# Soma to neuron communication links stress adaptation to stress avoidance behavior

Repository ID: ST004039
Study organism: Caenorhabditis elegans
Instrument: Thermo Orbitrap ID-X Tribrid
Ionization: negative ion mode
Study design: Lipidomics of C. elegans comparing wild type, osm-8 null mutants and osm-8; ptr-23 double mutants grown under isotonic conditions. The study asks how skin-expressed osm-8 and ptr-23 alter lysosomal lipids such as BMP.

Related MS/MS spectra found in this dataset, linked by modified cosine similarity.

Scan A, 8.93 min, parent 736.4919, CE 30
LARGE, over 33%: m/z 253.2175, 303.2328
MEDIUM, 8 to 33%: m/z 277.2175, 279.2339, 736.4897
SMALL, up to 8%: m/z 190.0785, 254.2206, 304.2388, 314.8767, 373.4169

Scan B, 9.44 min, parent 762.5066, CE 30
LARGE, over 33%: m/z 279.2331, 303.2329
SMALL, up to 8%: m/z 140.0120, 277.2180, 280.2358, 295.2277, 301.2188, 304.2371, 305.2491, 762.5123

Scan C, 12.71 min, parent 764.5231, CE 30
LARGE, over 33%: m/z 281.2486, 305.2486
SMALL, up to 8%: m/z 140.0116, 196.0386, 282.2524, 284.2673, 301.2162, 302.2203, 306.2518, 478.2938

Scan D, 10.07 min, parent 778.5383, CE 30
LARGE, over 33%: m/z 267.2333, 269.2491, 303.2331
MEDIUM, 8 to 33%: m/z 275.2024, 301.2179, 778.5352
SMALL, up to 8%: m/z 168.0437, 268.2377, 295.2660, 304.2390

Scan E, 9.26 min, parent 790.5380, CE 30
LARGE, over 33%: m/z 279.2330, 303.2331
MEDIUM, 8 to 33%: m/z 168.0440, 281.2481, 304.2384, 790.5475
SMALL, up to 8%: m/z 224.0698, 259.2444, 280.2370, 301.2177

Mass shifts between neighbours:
B to E: +28.0314, +C2H4
B to C: +2.0165, +H2
A to B: +26.0148, +C2H2
D to E: +11.9998, +C

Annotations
B: Head-group and chain ions give phosphatidylethanolamine: PE 18:2_20:4, C43H74NO8P, [M-H]-.
E: The ion is C45H77NO8P-. Likely class: Glycerophospholipids.
C: Likely formula C43H76NO8P ([M-H]-, ion C43H75NO8P-). Likely class: Glycerophospholipids.
A: Main product ions: 303.2328 C20H31O2-, 279.2339 C18H31O2-, 277.2175 C18H29O2-, 253.2175 C16H29O2-. Likely formula C41H72NO8P ([M-H]-, ion C41H71NO8P-). Likely class: Glycerophospholipids. Estimated probability 0.98.
D: Assigned ions: 303.2331 C20H31O2-, 269.2491 C17H33O2-. The ion is C44H77NO8P-. Likely class: Glycerophospholipids. Estimated probability 0.99.
